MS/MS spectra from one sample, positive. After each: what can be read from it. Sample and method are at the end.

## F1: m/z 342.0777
[125.0163/4(C4H7ClFO+) 140.0554/4 261.0741/6 262.0925/4 283.0418/4(C16H9ClFN2+ (C2H5NO lost)) 289.1097/4 296.0516/7(C17H10ClFN2+•) 297.0559/7(C17H11ClFN2+ (CH3NO lost)) 298.0494/5 299.0542/5 324.0688/46(C18H12ClFN3+ (H2O lost)) 325.0756/10(C18H13ClFN3+•) 326.0756/10 342.0795/100(C18H14ClFN3O+ (precursor))]
Annotation?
Likely formula C18H13ClFN3O ([M+H]+, ion C18H14ClFN3O+). Elutes at 7.1 min.
Chance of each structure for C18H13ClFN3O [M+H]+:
4-hydroxymidazolam, Cc1ncc2n1-c1ccc(Cl)cc1C(c1ccccc1F)=NC2O 0.46
alpha-Hydroxymidazolam, OCc1ncc2n1-c1ccc(Cl)cc1C(c1ccccc1F)=NC2 0.32
not listed 0.22

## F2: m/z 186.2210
[92.0481/9 97.9722/6 100.0672/11 107.0783/4 127.0924/4 128.1388/7 129.1380/5 130.1586/100(C8H20N+ (C4H8 lost)) 131.1664/13 132.1633/6 145.0835/4]
Annotation?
Composition C12H28N+; not identified further. Elutes at 7.4 min.

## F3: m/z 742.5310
[96.0869/4 109.0992/12 133.0987/4 293.0986/6 367.9915/4 601.5170/97(C39H69O4+) 602.5245/42(C35H73NO4P+) 603.5295/100(C39H71O4+) 604.5303/34 605.5300/12 682.4496/5 740.5176/5 742.5317/22(C41H77NO8P+ (precursor))]
Which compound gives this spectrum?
Fragments are those of a phosphatidylethanolamine. Mass fits PE 36:3, C41H76NO8P, as [M+H]+. Elutes at 8.6 min.

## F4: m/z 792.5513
[86.0969/5 104.1016/7 124.9970/6 264.2610/4 310.3030/5 341.3009/6(C21H41O3+) 482.3457/6 496.3117/4 651.5309/100(C43H71O4+) 652.5430/56 653.5350/22 654.5616/8 655.5214/7 701.2281/4]
What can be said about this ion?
[M+H]+ of PE 40:6, C45H78NO8P (rule-based lipid annotation). Elutes at 9.5 min.

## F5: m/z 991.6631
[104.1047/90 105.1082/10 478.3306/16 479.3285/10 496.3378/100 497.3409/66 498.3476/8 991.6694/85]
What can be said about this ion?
Composition C48H101N2O14P2+; not identified further. Elutes at 9.8 min.

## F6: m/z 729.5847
[98.9788/3 104.1038/6 124.9959/21 184.0743/22(C12H10NO+) 185.0701/2(C11H9N2O+) 496.3361/6 543.4905/3(C33H68O3P+) 589.5387/2 590.5749/1 667.4719/1 712.5509/1 726.5505/4 727.5637/3 729.5892/100(C41H82N2O6P+ (precursor))]
Annotation?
Level 3: SM 36:2;O2 | C41H81N2O6P | [M+H]+. Elutes at 9.8 min.

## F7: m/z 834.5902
[109.1392/11 124.9974/15 184.0734/23 287.1395/8 463.2411/14(C22H40O8P+) 506.0445/10 525.0800/9 575.4917/21 576.4979/31(C36H66NO4+) 591.4672/10 780.5570/7(C45H81O8P+•) 802.4635/6 817.5095/7 834.5923/100(C48H85NO8P+ (precursor))]
What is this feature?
phosphatidylcholine; PC 40:6; C48H84NO8P; [M+H]+. Elutes at 10.6 min.

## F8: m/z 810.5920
[104.1058/7(C5H14NO+) 125.0114/2 184.0736/7 264.3288/2 425.2059/2 496.2239/2 504.3662/2(C30H50NO5+) 629.4460/2(C35H66O7P+) 632.6195/3 633.6338/2 671.5576/3(C43H75O5+) 696.8027/2 700.2535/2 810.5967/100(C46H85NO8P+ (precursor))]
Annotation?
[M+H]+ of PC 38:4, C46H84NO8P (rule-based lipid annotation). Elutes at 11.2 min.

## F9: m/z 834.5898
[87.0913/8 98.9785/6 124.9947/12 163.0475/5 184.0723/30(C5H15NO4P+) 366.3040/8 393.3303/6 565.2638/6 576.5016/12 636.4003/7(C35H59NO7P+) 636.9264/8 637.3594/6 804.5898/6(C47H83NO7P+ (CH2O lost)) 834.5940/100(C48H85NO8P+ (precursor))]
Which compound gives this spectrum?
PC 40:6, C48H84NO8P, [M+H]+; phosphatidylcholine by its class-specific fragments. Elutes at 11.3 min.

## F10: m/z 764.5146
[95.0799/4 105.0709/5 124.9979/7 623.4969/100 624.5026/69 625.5085/14 627.5352/23(C41H71O4+) 761.5787/11 762.5659/6 764.5168/27(C43H75NO8P+ (precursor))]
Annotation?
Fragments are those of a phosphatidylethanolamine. Mass fits PE 38:6, C43H74NO8P, as [M+H]+. Sum composition; the individual chains are not resolved. Elutes at 11.4 min.

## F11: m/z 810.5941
[98.9795/5 104.1030/4 105.0656/2 124.9986/19(C2H6O4P+) 184.0740/10(C12H10NO+) 424.3152/2(C21H47NO5P+) 626.4499/3(C35H65NO6P+) 649.7717/2 658.5331/2 671.4969/2(C38H72O7P+) 738.3494/3 741.4244/2 807.4127/2 810.5948/100(C46H85NO8P+ (precursor))]
What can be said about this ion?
Fragments are those of a phosphatidylcholine. Mass fits PC 38:4, C46H84NO8P, as [M+H]+. Elutes at 11.7 min.

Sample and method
Source: Homo sapiens
MS platform: micrOTOF-Q II
Study design: Metabolomics and lipidomics of cells infected with SARS-CoV-2 to find biomarkers of the inflammatory condition.
Run details: method: HPLC-MS, micrOTOF-Q II
Data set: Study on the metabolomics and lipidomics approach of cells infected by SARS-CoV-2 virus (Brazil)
